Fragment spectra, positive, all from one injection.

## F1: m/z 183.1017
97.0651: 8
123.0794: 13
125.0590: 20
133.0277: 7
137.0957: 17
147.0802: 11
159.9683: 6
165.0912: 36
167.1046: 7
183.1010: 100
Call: C10H15O3+; most likely C10H14O3 as [M+H]+. No structure assigned. Observed at 2.1 min.
Assigned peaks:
  183.1010 = C10H15O3+ (precursor)
  165.0912 = C10H13O2+
  147.0802 = C10H11O+
  137.0957 = C9H13O+
  125.0590 = C7H9O2+
  123.0794 = C8H11O+
  97.0651 = C6H9O+

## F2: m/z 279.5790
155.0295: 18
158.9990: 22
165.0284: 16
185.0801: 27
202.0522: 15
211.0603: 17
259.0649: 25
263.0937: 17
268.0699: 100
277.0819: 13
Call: Unassigned. Observed at 2.3 min.

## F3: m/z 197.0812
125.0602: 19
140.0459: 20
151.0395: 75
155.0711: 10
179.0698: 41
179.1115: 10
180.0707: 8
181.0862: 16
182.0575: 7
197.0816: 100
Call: Ion formula C10H13O4+; adduct and structure open. Observed at 2.3 min.
Assigned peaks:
  197.0816 = C10H13O4+ (precursor)
  179.0698 = C10H11O3+
  155.0711 = C8H11O3+
  151.0395 = C8H7O3+
  125.0602 = C7H9O2+

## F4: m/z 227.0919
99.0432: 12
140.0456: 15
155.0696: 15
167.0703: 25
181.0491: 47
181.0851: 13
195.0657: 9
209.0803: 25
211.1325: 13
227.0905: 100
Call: Ion formula C11H15O5+; adduct and structure open. Observed at 2.4 min.
Chance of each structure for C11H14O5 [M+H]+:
  0.06 COc1cc(C(=O)CCO)cc(OC)c1O
  0.04 Chlamydosporol, COc1cc(=O)oc2c1COC(C)(O)C2C
  0.90 none of these
Assigned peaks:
  227.0905 = C11H15O5+ (precursor)
  209.0803 = C11H13O4+
  195.0657 = C10H11O4+
  181.0851 = C10H13O3+
  181.0491 = C9H9O4+
  167.0703 = C9H11O3+
  155.0696 = C8H11O3+
  99.0432 = C5H7O2+

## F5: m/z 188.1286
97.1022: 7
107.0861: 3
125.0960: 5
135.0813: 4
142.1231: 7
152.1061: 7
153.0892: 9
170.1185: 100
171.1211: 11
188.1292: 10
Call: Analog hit: Azelaic acid | O=C(O)CCCCCCCC(=O)O | [M+H]+ | delta -0.9840 | +HN -O. So [M+H]+ of C9H17NO3. The formula is firmer than the structure. Observed at 2.6 min.
Assigned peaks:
  188.1292 = C9H18NO3+ (precursor)
  170.1185 = C9H16NO2+
  152.1061 = C9H14NO+
  142.1231 = C8H16NO+
  135.0813 = C9H11O+
  125.0960 = C8H13O+
  107.0861 = C8H11+
  97.1022 = C7H13+

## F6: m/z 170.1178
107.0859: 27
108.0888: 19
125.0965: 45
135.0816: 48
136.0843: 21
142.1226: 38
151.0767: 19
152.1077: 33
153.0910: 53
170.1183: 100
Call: Ion formula C9H16NO2+; adduct and structure open. Observed at 2.6 min.
Assigned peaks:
  170.1183 = C9H16NO2+ (precursor)
  153.0910 = C9H13O2+
  152.1077 = C9H14NO+
  142.1226 = C8H16NO+
  135.0816 = C9H11O+
  125.0965 = C8H13O+
  107.0859 = C8H11+

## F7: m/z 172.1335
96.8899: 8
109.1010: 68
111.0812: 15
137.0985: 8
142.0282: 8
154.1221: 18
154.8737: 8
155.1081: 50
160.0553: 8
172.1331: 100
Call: Ion formula C9H18NO2+; adduct and structure open. Possibly formed in the source. Observed at 2.7 min.
Assigned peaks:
  172.1331 = C9H18NO2+ (precursor)
  155.1081 = C9H15O2+
  154.1221 = C9H16NO+
  111.0812 = C7H11O+
  109.1010 = C8H13+

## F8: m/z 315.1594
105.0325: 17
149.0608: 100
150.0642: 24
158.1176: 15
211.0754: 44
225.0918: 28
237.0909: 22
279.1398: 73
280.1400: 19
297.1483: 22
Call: Ion formula C19H23O4+; adduct and structure open. Observed at 2.9 min.
Assigned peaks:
  297.1483 = C19H21O3+
  279.1398 = C19H19O2+
  237.0909 = C16H13O2+
  225.0918 = C15H13O2+
  211.0754 = C14H11O2+
  149.0608 = C9H9O2+
  105.0325 = C7H5O+

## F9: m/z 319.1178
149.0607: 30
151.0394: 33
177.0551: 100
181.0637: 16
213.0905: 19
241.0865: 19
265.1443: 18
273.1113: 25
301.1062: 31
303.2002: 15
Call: C17H19O6+; most likely C17H18O6 as [M+H]+. No structure assigned. Observed at 3.0 min.
Assigned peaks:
  301.1062 = C17H17O5+
  273.1113 = C16H17O4+
  241.0865 = C15H13O3+
  213.0905 = C14H13O2+
  181.0637 = C13H9O+
  177.0551 = C10H9O3+
  151.0394 = C8H7O3+
  149.0607 = C9H9O2+

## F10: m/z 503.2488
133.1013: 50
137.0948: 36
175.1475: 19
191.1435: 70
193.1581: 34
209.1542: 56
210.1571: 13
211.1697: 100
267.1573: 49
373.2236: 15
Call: C24H39O11+; most likely C24H38O11 as [M+H]+. No structure assigned. Observed at 3.0 min.
Assigned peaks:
  373.2236 = C19H33O7+
  267.1573 = C15H23O4+
  211.1697 = C13H23O2+
  209.1542 = C13H21O2+
  193.1581 = C13H21O+
  191.1435 = C13H19O+
  175.1475 = C13H19+
  137.0948 = C9H13O+
  133.1013 = C10H13+

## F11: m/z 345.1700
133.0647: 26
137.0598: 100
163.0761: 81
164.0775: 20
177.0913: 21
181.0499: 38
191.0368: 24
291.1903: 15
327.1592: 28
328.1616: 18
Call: Ion formula C20H25O5+; adduct and structure open. Observed at 3.1 min.
Assigned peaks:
  327.1592 = C20H23O4+
  181.0499 = C9H9O4+
  177.0913 = C11H13O2+
  163.0761 = C10H11O2+
  137.0598 = C8H9O2+
  133.0647 = C9H9O+

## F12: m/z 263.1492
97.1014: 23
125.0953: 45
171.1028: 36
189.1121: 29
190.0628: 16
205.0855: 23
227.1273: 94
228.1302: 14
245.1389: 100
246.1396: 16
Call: C12H23O6+; most likely C12H22O6 as [M+H]+. No structure assigned. Class: Hydroxy acids and derivatives. Observed at 3.1 min.
Assigned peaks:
  245.1389 = C12H21O5+
  227.1273 = C12H19O4+
  189.1121 = C9H17O4+
  171.1028 = C9H15O3+
  125.0953 = C8H13O+
  97.1014 = C7H13+

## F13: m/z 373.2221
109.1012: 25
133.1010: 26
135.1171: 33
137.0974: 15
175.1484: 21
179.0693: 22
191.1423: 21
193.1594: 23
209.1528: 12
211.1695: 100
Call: C19H33O7+; most likely C19H32O7 as [M+H]+. No structure assigned. Observed at 3.2 min.
Assigned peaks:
  211.1695 = C13H23O2+
  209.1528 = C13H21O2+
  193.1594 = C13H21O+
  191.1423 = C13H19O+
  179.0693 = C10H11O3+
  175.1484 = C13H19+
  137.0974 = C9H13O+
  135.1171 = C10H15+
  133.1010 = C10H13+
  109.1012 = C8H13+

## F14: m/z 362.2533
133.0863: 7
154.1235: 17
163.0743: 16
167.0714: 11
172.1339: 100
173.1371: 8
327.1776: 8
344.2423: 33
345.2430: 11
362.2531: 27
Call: Level 4: C18H35NO6 | [M+H]+. Observed at 3.3 min.
Assigned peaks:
  362.2531 = C18H36NO6+ (precursor)
  344.2423 = C18H34NO5+
  172.1339 = C9H18NO2+
  167.0714 = C9H11O3+
  163.0743 = C10H11O2+
  154.1235 = C9H16NO+
  133.0863 = C6H13O3+

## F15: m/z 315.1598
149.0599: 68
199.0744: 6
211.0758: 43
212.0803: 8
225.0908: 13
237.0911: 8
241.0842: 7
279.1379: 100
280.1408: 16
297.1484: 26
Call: Ion formula C19H23O4+; adduct and structure open. Observed at 3.5 min.
Assigned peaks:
  297.1484 = C19H21O3+
  279.1379 = C19H19O2+
  241.0842 = C15H13O3+
  237.0911 = C16H13O2+
  225.0908 = C15H13O2+
  211.0758 = C14H11O2+
  199.0744 = C13H11O2+
  149.0599 = C9H9O2+

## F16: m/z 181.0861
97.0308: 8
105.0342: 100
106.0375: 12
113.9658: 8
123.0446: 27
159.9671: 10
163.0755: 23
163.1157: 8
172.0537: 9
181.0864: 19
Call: C10H13O3+; most likely C10H12O3 as [M+H]+. No structure assigned. Class: Benzene and substituted derivatives. Observed at 3.5 min.
Chance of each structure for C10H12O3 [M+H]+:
  0.38 2-hydroxypropyl benzoate, CC(O)COC(=O)c1ccccc1
  0.04 1-hydroxypropan-2-yl benzoate, CC(CO)OC(=O)c1ccccc1
  0.58 none of these
Assigned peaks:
  181.0864 = C10H13O3+ (precursor)
  163.0755 = C10H11O2+
  123.0446 = C7H7O2+
  105.0342 = C7H5O+

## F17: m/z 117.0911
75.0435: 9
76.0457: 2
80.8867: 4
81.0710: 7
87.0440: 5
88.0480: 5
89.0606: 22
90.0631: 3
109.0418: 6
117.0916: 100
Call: C6H13O2+; most likely C6H12O2 as [M+H]+. No structure assigned. Class: Fatty Acyls. Observed at 3.5 min.
Chance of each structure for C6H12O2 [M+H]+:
  0.37 hexanoate, CCCCCC(=O)O
  0.07 4-Methylvaleric acid, CC(C)CCC(=O)O
  0.04 2-Methylvaleric Acid, CCCC(C)C(=O)O
  0.03 2,2-dimethylbutyric acid, CCC(C)(C)C(=O)O
  0.03 2-ethylbutyric acid, CCC(CC)C(=O)O
  0.46 none of these
Assigned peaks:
  117.0916 = C6H13O2+ (precursor)
  89.0606 = C4H9O2+
  87.0440 = C4H7O2+
  81.0710 = C6H9+
  75.0435 = C3H7O2+

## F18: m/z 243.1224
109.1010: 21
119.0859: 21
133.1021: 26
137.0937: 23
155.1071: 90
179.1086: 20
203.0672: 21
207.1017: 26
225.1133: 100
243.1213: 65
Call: Ion formula probably C12H19O5+. Observed at 3.6 min.
Assigned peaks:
  243.1213 = C12H19O5+ (precursor)
  225.1133 = C12H17O4+
  207.1017 = C12H15O3+
  179.1086 = C11H15O2+
  155.1071 = C9H15O2+
  133.1021 = C10H13+
  119.0859 = C9H11+
  109.1010 = C8H13+

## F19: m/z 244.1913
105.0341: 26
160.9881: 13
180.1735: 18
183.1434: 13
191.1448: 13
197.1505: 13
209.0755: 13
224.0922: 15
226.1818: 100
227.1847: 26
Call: Ion formula C13H26NO3+; adduct and structure open. Observed at 4.2 min.
Assigned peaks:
  226.1818 = C13H24NO2+
  191.1448 = C13H19O+
  180.1735 = C12H22N+
  105.0341 = C7H5O+

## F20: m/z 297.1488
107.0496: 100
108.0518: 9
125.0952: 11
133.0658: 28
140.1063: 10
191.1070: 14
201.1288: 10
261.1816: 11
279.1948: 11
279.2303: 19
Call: Ion formula C19H21O3+; adduct and structure open. Observed at 4.5 min.
Chance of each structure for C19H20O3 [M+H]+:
  0.17 Platyphyllenone, O=C(C=CCCc1ccc(O)cc1)CCc1ccc(O)cc1
  0.83 none of these
Assigned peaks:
  201.1288 = C14H17O+
  191.1070 = C12H15O2+
  133.0658 = C9H9O+
  125.0952 = C8H13O+
  107.0496 = C7H7O+

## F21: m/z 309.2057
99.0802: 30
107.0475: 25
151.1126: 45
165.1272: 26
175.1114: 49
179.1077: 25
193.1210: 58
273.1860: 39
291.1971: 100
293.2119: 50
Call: Ion formula C18H29O4+; adduct and structure open. Observed at 5.4 min.
Assigned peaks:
  291.1971 = C18H27O3+
  273.1860 = C18H25O2+
  193.1210 = C12H17O2+
  179.1077 = C11H15O2+
  175.1114 = C12H15O+
  165.1272 = C11H17O+
  151.1126 = C10H15O+
  99.0802 = C6H11O+

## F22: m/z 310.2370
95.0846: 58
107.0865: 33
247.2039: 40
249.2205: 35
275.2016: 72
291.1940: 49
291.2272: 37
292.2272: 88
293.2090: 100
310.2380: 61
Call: Ion formula C18H32NO3+; adduct and structure open. Observed at 5.5 min.
Assigned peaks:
  310.2380 = C18H32NO3+ (precursor)
  293.2090 = C18H29O3+
  292.2272 = C18H30NO2+
  275.2016 = C18H27O2+
  249.2205 = C17H29O+
  247.2039 = C17H27O+
  107.0865 = C8H11+
  95.0846 = C7H11+

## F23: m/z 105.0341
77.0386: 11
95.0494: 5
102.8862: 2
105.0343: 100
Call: Ion formula C7H5O+; adduct and structure open. Possibly formed in the source. Observed at 5.6 min.
Assigned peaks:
  105.0343 = C7H5O+ (precursor)
  77.0386 = C6H5+

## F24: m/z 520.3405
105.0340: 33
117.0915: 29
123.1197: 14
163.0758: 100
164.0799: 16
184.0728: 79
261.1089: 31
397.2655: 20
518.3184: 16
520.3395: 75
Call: Lipid: LPC 18:2 (C26H50NO7P, [M+H]+). Observed at 5.8 min.
Assigned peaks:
  520.3395 = C26H51NO7P+ (precursor)
  261.1089 = C8H22O7P+
  184.0728 = C5H15NO4P+
  163.0758 = C10H11O2+
  117.0915 = C6H13O2+
  105.0340 = C7H5O+

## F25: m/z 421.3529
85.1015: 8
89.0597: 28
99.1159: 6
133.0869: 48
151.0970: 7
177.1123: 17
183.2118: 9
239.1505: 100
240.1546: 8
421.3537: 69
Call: C23H49O6+; most likely C23H48O6 as [M+H]+. No structure assigned. Class: Organooxygen compounds. Observed at 6.9 min.
Chance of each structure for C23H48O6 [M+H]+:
  0.46 2-[2-[2-[2-(2-tridecoxyethoxy)ethoxy]ethoxy]ethoxy]ethanol, CCCCCCCCCCCCCOCCOCCOCCOCCOCCO
  0.04 CC(C)CC(C)CC(C)CC(C)COCCOCCOCCOCCOCCO
  0.03 CC(C)CC(C)CCCC(C)CCOCCOCCOCCOCCOCCO
  0.47 none of these
Assigned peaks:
  239.1505 = C10H23O6+
  183.2118 = C13H27+
  151.0970 = C6H15O4+
  99.1159 = C7H15+
  85.1015 = C6H13+

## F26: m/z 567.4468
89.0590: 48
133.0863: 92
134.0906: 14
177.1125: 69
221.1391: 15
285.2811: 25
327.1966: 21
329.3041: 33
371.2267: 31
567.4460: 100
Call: C30H63O9+; most likely C30H62O9 as [M+H]+. No structure assigned. Observed at 7.4 min.
Chance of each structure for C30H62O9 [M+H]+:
  0.49 CCCCCCCCCCCCCCOCCOCCOCCOCCOCCOCCOCCOCCO
  0.51 none of these
Assigned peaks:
  567.4460 = C30H63O9+ (precursor)
  371.2267 = C16H35O9+
  329.3041 = C20H41O3+
  285.2811 = C18H37O2+
  221.1391 = C10H21O5+
  177.1125 = C8H17O4+
  133.0863 = C6H13O3+
  89.0590 = C4H9O2+

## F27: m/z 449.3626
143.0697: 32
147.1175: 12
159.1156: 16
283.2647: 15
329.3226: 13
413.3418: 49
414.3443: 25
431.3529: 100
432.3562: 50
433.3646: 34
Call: Ion formula probably C28H49O4+. Observed at 7.7 min.
Assigned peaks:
  431.3529 = C28H47O3+
  413.3418 = C28H45O2+
  329.3226 = C24H41+
  283.2647 = C18H35O2+
  159.1156 = C12H15+
  147.1175 = C11H15+
  143.0697 = C7H11O3+

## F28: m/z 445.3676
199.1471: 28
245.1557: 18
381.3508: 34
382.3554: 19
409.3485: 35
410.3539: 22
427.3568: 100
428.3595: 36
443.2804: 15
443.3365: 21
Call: Ion formula C29H49O3+; adduct and structure open. Observed at 8.5 min.
Assigned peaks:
  427.3568 = C29H47O2+
  409.3485 = C29H45O+
  381.3508 = C28H45+
  245.1557 = C16H21O2+
  199.1471 = C15H19+

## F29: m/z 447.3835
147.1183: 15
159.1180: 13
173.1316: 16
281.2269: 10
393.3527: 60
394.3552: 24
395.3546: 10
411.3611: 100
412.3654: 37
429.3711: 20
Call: C29H51O3+; most likely C29H50O3 as [M+H]+. No structure assigned. Class: Steroids and steroid derivatives. Observed at 8.8 min.
Assigned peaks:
  429.3711 = C29H49O2+
  411.3611 = C29H47O+
  393.3527 = C29H45+
  173.1316 = C13H17+
  159.1180 = C12H15+
  147.1183 = C11H15+

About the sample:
Species: Homo sapiens
Instrument: maXis (Bruker Daltonics maXis series)
Preparation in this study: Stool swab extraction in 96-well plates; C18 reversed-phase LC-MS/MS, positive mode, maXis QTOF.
Material: human stool
Study: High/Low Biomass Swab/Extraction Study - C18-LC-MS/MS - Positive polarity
